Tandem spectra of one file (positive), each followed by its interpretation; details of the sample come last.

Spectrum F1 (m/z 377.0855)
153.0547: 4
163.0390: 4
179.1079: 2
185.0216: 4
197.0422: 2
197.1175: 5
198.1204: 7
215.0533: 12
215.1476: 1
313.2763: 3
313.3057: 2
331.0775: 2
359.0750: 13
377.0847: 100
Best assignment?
Chlorogenic Acid, O=C(C=Cc1ccc(O)c(O)c1)OC1CC(O)(C(=O)O)CC(O)C1O or a close isomer (C16H18O9, [M+Na]+). Likely class: Organooxygen compounds. Confidence 0.99. tR 3.1 min.
Assigned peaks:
- 153.0547 = C8H9O3+
- 163.0390 = C9H7O3+
- 179.1079 = C11H15O2+
- 185.0216 = C9H6NaO3+
- 197.0422 = C7H10NaO5+
- 215.0533 = C7H12NaO6+
- 359.0750 = C16H16NaO8+ (H2O lost)
- 377.0847 = precursor
Candidates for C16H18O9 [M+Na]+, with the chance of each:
- Chlorogenic Acid, O=C(C=Cc1ccc(O)c(O)c1)OC1CC(O)(C(=O)O)CC(O)C1O, p=0.34
- Cryptochlorogenic acid, O=C(C=Cc1ccc(O)c(O)c1)OC1C(O)CC(O)(C(=O)O)CC1O, p=0.08
- 1-Caffeoylquinic acid, O=C(C=Cc1ccc(O)c(O)c1)OC1(C(=O)O)CC(O)C(O)C(O)C1, p=0.07
- O=C(C=Cc1cccc(O)c1O)OC1CC(O)(C(=O)O)CC(O)C1O, p=0.04
- other, p=0.47

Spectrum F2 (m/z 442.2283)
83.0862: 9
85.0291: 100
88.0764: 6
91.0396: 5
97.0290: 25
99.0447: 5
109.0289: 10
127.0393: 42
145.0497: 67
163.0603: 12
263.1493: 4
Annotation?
C18H36NO11+; most likely C18H32O11 as [M+NH4]+. No structure assigned. Likely class: Fatty Acyls. Confidence 0.99. tR 3.1 min.
Assigned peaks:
- 83.0862 = C6H11+
- 85.0291 = C4H5O2+
- 91.0396 = C3H7O3+
- 97.0290 = C5H5O2+
- 99.0447 = C5H7O2+
- 109.0289 = C6H5O2+
- 127.0393 = C6H7O3+
- 145.0497 = C6H9O4+
- 163.0603 = C6H11O5+
- 263.1493 = C12H23O6+

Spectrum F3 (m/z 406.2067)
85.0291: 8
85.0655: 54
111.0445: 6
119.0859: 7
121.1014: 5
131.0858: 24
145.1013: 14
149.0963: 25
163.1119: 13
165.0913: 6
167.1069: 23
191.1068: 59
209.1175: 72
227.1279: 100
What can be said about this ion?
Level 2: 12:4+3O fatty acyl hexoside | C18H28O9 | [M+NH4]+ | O=C(O)CC1CCC(=O)C1CC=CCCOC1OC(CO)C(O)C(O)C1O Stereochemistry is not determined. Class: Lipids and lipid-like molecules > Fatty Acyls. tR 3.1 min.
Assigned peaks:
- 85.0291 = C4H5O2+
- 85.0655 = C5H9O+
- 111.0445 = C6H7O2+
- 119.0859 = C9H11+
- 121.1014 = C9H13+
- 131.0858 = C10H11+
- 145.1013 = C11H13+
- 149.0963 = C10H13O+
- 163.1119 = C11H15O+
- 165.0913 = C10H13O2+
- 167.1069 = C10H15O2+
- 191.1068 = C12H15O2+
- 209.1175 = C12H17O3+
- 227.1279 = C12H19O4+

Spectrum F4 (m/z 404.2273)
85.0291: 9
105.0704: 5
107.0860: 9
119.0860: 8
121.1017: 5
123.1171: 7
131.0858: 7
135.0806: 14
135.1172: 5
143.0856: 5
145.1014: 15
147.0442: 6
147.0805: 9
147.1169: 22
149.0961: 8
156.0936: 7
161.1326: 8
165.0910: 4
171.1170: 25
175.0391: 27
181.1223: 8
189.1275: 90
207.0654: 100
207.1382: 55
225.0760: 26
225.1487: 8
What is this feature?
C19H34NO8+; most likely C19H30O8 as [M+NH4]+. No structure assigned. Confidence 0.92. tR 3.2 min.
Assigned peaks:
- 85.0291 = C4H5O2+
- 105.0704 = C8H9+
- 107.0860 = C8H11+
- 119.0860 = C9H11+
- 121.1017 = C9H13+
- 123.1171 = C9H15+
- 131.0858 = C10H11+
- 135.0806 = C9H11O+
- 135.1172 = C10H15+
- 143.0856 = C11H11+
- 145.1014 = C11H13+
- 147.0442 = C9H7O2+
- 147.0805 = C10H11O+
- 147.1169 = C11H15+
- 149.0961 = C10H13O+
- 161.1326 = C12H17+
- 165.0910 = C10H13O2+
- 171.1170 = C13H15+
- 175.0391 = C10H7O3+
- 181.1223 = C11H17O2+
- 189.1275 = C13H17O+
- 207.0654 = C11H11O4+
- 207.1382 = C13H19O2+
- 225.1487 = C13H21O3+

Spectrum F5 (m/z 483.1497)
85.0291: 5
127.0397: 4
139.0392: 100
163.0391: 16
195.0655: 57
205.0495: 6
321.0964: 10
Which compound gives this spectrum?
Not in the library, but it fragments like Catechin 3-O-glucose (OCC1OC(OC2Cc3c(O)cc(O)cc3OC2c2ccc(O)c(O)c2)C(O)C(O)C1O) offset by +30.0106 = +CH2O. Likely C22H26O12, observed as [M+H]+. Treat the relationship as a lead only. tR 3.2 min.
Assigned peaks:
- 85.0291 = C4H5O2+
- 127.0397 = C6H7O3+
- 139.0392 = C7H7O3+
- 163.0391 = C9H7O3+
- 195.0655 = C10H11O4+
- 205.0495 = C11H9O4+
- 321.0964 = C16H17O7+

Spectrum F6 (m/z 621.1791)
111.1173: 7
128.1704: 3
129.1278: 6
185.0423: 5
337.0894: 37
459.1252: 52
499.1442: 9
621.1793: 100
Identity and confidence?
C27H34NaO15+; most likely C27H34O15 as [M+Na]+. No structure assigned. Confidence 0.97. tR 3.2 min.
Assigned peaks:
- 111.1173 = C8H15+
- 129.1278 = C8H17O+
- 185.0423 = C6H10NaO5+
- 337.0894 = C14H18NaO8+
- 459.1252 = C21H24NaO10+
- 621.1793 = precursor

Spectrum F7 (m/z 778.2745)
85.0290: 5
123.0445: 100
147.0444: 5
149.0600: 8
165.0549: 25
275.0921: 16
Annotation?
C33H48NO20+; most likely C33H44O20 as [M+NH4]+. No structure assigned. Likely class: Flavonoids. Confidence 0.97. tR 3.3 min.
Assigned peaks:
- 85.0290 = C4H5O2+
- 123.0445 = C7H7O2+
- 147.0444 = C9H7O2+
- 149.0600 = C9H9O2+
- 165.0549 = C9H9O3+
- 275.0921 = C15H15O5+

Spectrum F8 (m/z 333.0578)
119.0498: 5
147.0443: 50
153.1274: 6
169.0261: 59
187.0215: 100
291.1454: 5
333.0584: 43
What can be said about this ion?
C14H14NaO8+; most likely C14H14O8 as [M+Na]+. No structure assigned. Likely class: Cinnamic acids and derivatives. Confidence 0.99. tR 3.3 min.
Assigned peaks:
- 119.0498 = C8H7O+
- 147.0443 = C9H7O2+
- 169.0261 = C9H6NaO2+
- 187.0215 = C5H8NaO6+
- 333.0584 = precursor
Candidates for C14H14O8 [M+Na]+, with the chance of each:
- Mono-trans-p-coumaroylmesotartaric acid, O=C(O)CC(O)C(OC(=O)C=Cc1ccc(O)cc1)C(=O)O, p=0.12
- other, p=0.88

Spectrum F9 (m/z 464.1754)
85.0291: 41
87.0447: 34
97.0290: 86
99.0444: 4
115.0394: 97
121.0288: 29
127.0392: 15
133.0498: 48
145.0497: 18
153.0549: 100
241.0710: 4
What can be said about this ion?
Tentative: Gaultherin (C19H26O12, [M+NH4]+), COC(=O)c1ccccc1OC1OC(COC2OCC(O)C(O)C2O)C(O)C(O)C1O, or a close isomer. Class: Organooxygen compounds. tR 3.3 min.
Assigned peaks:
- 85.0291 = C4H5O2+
- 87.0447 = C4H7O2+
- 97.0290 = C5H5O2+
- 99.0444 = C5H7O2+
- 115.0394 = C5H7O3+
- 121.0288 = C7H5O2+
- 127.0392 = C6H7O3+
- 133.0498 = C5H9O4+
- 145.0497 = C6H9O4+
- 153.0549 = C8H9O3+
- 241.0710 = C11H13O6+

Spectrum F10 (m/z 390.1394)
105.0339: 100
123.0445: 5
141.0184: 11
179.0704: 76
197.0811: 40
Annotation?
C16H24NO10+; most likely C16H20O10 as [M+NH4]+. No structure assigned. Likely class: Organooxygen compounds. Confidence 0.99. tR 3.3 min.
Assigned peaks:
- 105.0339 = C7H5O+
- 123.0445 = C7H7O2+
- 141.0184 = C6H5O4+
- 179.0704 = C10H11O3+
- 197.0811 = C10H13O4+
Candidates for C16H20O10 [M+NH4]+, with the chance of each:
- O=C(OCC(O)COC1OC(C(=O)O)C(O)C(O)C1O)c1ccccc1, p=0.30
- O=C(OCC(CO)OC1OC(C(=O)O)C(O)C(O)C1O)c1ccccc1 (in silico), p=0.09
- other, p=0.61

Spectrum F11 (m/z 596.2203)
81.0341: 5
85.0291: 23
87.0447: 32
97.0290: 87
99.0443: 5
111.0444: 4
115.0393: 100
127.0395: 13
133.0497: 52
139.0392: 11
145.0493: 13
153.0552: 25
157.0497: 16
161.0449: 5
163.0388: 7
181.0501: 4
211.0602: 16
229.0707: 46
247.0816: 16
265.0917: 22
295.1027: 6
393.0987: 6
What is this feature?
C24H38NO16+; most likely C24H34O16 as [M+NH4]+. No structure assigned. Confidence 0.99. tR 3.3 min.
Assigned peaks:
- 81.0341 = C5H5O+
- 85.0291 = C4H5O2+
- 87.0447 = C4H7O2+
- 97.0290 = C5H5O2+
- 99.0443 = C5H7O2+
- 111.0444 = C6H7O2+
- 115.0393 = C5H7O3+
- 127.0395 = C6H7O3+
- 133.0497 = C5H9O4+
- 139.0392 = C7H7O3+
- 145.0493 = C6H9O4+
- 153.0552 = C8H9O3+
- 157.0497 = C7H9O4+
- 161.0449 = C6H9O5+
- 163.0388 = C9H7O3+
- 181.0501 = C9H9O4+
- 211.0602 = C10H11O5+
- 229.0707 = C10H13O6+
- 247.0816 = C10H15O7+
- 265.0917 = C10H17O8+
- 295.1027 = C11H19O9+

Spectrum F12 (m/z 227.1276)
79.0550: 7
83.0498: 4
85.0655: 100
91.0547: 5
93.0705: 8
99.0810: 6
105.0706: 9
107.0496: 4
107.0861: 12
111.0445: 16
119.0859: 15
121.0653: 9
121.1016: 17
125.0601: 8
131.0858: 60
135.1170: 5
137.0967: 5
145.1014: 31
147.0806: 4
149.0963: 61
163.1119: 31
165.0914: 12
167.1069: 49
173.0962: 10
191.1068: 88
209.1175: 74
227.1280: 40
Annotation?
Tentative: 12-hydroxyjasmonic acid (C12H18O4, [M+H]+), O=C(O)CC1CCC(=O)C1CC=CCCO, or a close isomer. Class: Fatty Acyls. tR 3.3 min.
Assigned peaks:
- 79.0550 = C6H7+
- 83.0498 = C5H7O+
- 85.0655 = C5H9O+
- 91.0547 = C7H7+
- 93.0705 = C7H9+
- 105.0706 = C8H9+
- 107.0496 = C7H7O+
- 107.0861 = C8H11+
- 111.0445 = C6H7O2+
- 119.0859 = C9H11+
- 121.0653 = C8H9O+
- 121.1016 = C9H13+
- 125.0601 = C7H9O2+
- 131.0858 = C10H11+ (C2H8O4 lost)
- 135.1170 = C10H15+ (C2H4O4 lost)
- 137.0967 = C9H13O+ (C3H6O3 lost)
- 145.1014 = C11H13+ (CH6O4 lost)
- 147.0806 = C10H11O+ (C2H8O3 lost)
- 149.0963 = C10H13O+ (C2H6O3 lost)
- 163.1119 = C11H15O+ (CH2O2 + H2O lost)
- 165.0914 = C10H13O2+ (C2H6O2 lost)
- 167.1069 = C10H15O2+ (C2H4O2 lost)
- 173.0962 = C12H13O+ (3 H2O lost)
- 191.1068 = C12H15O2+ (2 H2O lost)
- 209.1175 = C12H17O3+ (H2O lost)
- 227.1280 = precursor

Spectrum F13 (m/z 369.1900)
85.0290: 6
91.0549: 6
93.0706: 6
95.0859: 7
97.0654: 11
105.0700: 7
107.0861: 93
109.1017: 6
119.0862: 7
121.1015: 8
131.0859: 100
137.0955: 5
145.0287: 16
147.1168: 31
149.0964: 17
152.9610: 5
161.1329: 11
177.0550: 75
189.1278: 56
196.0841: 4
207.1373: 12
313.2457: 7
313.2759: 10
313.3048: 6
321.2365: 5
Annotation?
The ion is C19H29O7+. Likely class: Prenol lipids. Confidence 1.00. tR 3.4 min.
Assigned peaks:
- 85.0290 = C4H5O2+
- 91.0549 = C7H7+
- 93.0706 = C7H9+
- 95.0859 = C7H11+
- 97.0654 = C6H9O+
- 105.0700 = C8H9+
- 107.0861 = C8H11+
- 109.1017 = C8H13+
- 119.0862 = C9H11+
- 121.1015 = C9H13+
- 131.0859 = C10H11+
- 145.0287 = C9H5O2+
- 147.1168 = C11H15+
- 149.0964 = C10H13O+
- 161.1329 = C12H17+
- 177.0550 = C10H9O3+
- 189.1278 = C13H17O+
Candidates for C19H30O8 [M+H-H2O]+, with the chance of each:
- Citroside A, CC(=O)C=C=C1C(C)(C)CC(O)CC1(C)OC1OC(CO)C(O)C(O)C1O, p=0.06
- CC(=O)CCC1=C(C)C(=O)C(OC2OC(CO)C(O)C(O)C2O)CC1(C)C, p=0.06
- other, p=0.88

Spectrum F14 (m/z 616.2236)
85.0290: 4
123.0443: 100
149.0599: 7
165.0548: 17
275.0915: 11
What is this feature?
C27H38NO15+; most likely C27H34O15 as [M+NH4]+. No structure assigned. Likely class: Flavonoids. Confidence 0.99. tR 3.4 min.
Assigned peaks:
- 85.0290 = C4H5O2+
- 123.0443 = C7H7O2+
- 149.0599 = C9H9O2+
- 165.0548 = C9H9O3+
- 275.0915 = C15H15O5+
Candidates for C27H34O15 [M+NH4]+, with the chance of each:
- OCC1OC(Oc2ccc3c(c2)OC(c2ccc(O)c(OC4OC(CO)C(O)C(O)C4O)c2)C(O)C3)C(O)C(O)C1O (in silico), p=0.09
- OCC1OC(Oc2ccc3c(c2)OC(c2ccc(OC4OC(CO)C(O)C(O)C4O)c(O)c2)C(O)C3)C(O)C(O)C1O (in silico), p=0.03
- other, p=0.88

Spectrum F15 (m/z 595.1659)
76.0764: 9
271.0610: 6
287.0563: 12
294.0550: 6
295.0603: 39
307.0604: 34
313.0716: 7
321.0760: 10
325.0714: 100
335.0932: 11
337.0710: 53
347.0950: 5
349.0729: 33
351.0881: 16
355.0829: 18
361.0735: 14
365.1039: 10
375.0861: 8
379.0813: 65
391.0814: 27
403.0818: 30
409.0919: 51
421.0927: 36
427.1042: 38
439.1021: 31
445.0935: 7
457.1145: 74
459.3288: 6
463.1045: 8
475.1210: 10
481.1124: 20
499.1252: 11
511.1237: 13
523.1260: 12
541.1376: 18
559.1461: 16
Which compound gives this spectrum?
C27H30O15, seen as [M+H]+. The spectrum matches Vicenin 2, c12oc(-c3ccc(O)cc3)cc(=O)c1c(O)c(C1OC(CO)C(O)C(O)C1O)c(O)c2C1OC(CO)C(O)C(O)C1O (MSI level 2). The spectrum does not separate it from 5,7-dihydroxy-3-(4-hydroxyphenyl)-6,8-bis[3,4,5-trihydroxy-6-(hydroxymethyl)oxan-2-yl]chromen-4-one (O=c1c(-c2ccc(O)cc2)coc2c(C3OC(CO)C(O)C(O)C3O)c(O)c(C3OC(CO)C(O)C(O)C3O)c(O)c12). Compound class: Flavonoids. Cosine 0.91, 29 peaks. tR 3.4 min.
Assigned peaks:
- 287.0563 = C15H11O6+
- 295.0603 = C17H11O5+
- 307.0604 = C18H11O5+
- 313.0716 = C17H13O6+
- 325.0714 = C18H13O6+
- 337.0710 = C19H13O6+
- 355.0829 = C19H15O7+
- 365.1039 = C21H17O6+
- 427.1042 = C22H19O9+
- 445.0935 = C25H17O8+
- 457.1145 = C23H21O10+
- 463.1045 = C25H19O9+
- 481.1124 = C25H21O10+
- 499.1252 = C25H23O11+ (C2H8O4 lost)
- 511.1237 = C26H23O11+ (CH8O4 lost)
- 523.1260 = C27H23O11+ (H8O4 lost)
- 541.1376 = C27H25O12+ (3 H2O lost)
- 559.1461 = C27H27O13+ (2 H2O lost)

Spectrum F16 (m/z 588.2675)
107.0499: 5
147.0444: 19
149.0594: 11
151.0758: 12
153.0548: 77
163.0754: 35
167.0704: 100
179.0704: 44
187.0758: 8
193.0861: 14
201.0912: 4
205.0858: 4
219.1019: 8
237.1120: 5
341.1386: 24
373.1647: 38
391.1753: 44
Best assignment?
C27H42NO13+; most likely C27H38O13 as [M+NH4]+. No structure assigned. Likely class: Lignan glycosides. Confidence 0.96. tR 3.5 min.
Assigned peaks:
- 107.0499 = C7H7O+
- 147.0444 = C9H7O2+
- 149.0594 = C9H9O2+
- 151.0758 = C9H11O2+
- 153.0548 = C8H9O3+
- 163.0754 = C10H11O2+
- 167.0704 = C9H11O3+
- 179.0704 = C10H11O3+
- 187.0758 = C12H11O2+
- 193.0861 = C11H13O3+
- 201.0912 = C13H13O2+
- 205.0858 = C12H13O3+
- 219.1019 = C13H15O3+
- 237.1120 = C13H17O4+
- 391.1753 = C21H27O7+

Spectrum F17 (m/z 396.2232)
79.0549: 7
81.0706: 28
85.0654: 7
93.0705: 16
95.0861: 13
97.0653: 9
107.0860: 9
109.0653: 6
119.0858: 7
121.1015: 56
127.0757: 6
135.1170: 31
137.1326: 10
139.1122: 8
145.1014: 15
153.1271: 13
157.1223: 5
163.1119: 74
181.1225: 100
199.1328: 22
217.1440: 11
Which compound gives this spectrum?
C17H34NO9+; most likely C17H30O9 as [M+NH4]+. No structure assigned. Confidence 0.99. tR 3.6 min.
Assigned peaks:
- 79.0549 = C6H7+
- 81.0706 = C6H9+
- 85.0654 = C5H9O+
- 93.0705 = C7H9+
- 95.0861 = C7H11+
- 97.0653 = C6H9O+
- 107.0860 = C8H11+
- 109.0653 = C7H9O+
- 119.0858 = C9H11+
- 121.1015 = C9H13+
- 127.0757 = C7H11O2+
- 135.1170 = C10H15+
- 137.1326 = C10H17+
- 139.1122 = C9H15O+
- 145.1014 = C11H13+
- 153.1271 = C10H17O+
- 157.1223 = C9H17O2+
- 163.1119 = C11H15O+
- 181.1225 = C11H17O2+
- 199.1328 = C11H19O3+
- 217.1440 = C11H21O4+

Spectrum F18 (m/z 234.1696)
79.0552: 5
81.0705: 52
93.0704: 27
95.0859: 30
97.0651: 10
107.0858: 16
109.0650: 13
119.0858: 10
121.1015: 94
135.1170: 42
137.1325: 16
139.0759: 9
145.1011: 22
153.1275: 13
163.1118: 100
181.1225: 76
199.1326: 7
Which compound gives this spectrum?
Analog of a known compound (NC(CCCCCC(=O)O)CCCCC(=O)O); mass difference -12.0000, -C. So [M+H]+ of C11H23NO4. Treat the relationship as a lead only. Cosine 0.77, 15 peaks. tR 3.6 min.
Assigned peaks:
- 79.0552 = C6H7+
- 81.0705 = C6H9+
- 93.0704 = C7H9+
- 95.0859 = C7H11+
- 97.0651 = C6H9O+
- 107.0858 = C8H11+
- 109.0650 = C7H9O+
- 119.0858 = C9H11+
- 121.1015 = C9H13+
- 135.1170 = C10H15+ (CH9NO4 lost)
- 145.1011 = C11H13+ (H11NO4 lost)
- 153.1275 = C10H17O+ (CH7NO3 lost)
- 163.1118 = C11H15O+ (H9NO3 lost)
- 181.1225 = C11H17O2+ (2 H2O + NH3 lost)
- 199.1326 = C11H19O3+ (H2O + NH3 lost)

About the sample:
Source: Psychotria insularum
Acquired on: Q Exactive
Preparation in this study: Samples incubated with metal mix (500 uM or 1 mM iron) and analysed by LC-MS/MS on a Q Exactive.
Material: leaf extract
Treatment: no metal added
Data set: 10142020 Fe binding compounds
Keywords: psychotria insularum, leaf extract, iron-binding, flavonol glycosides
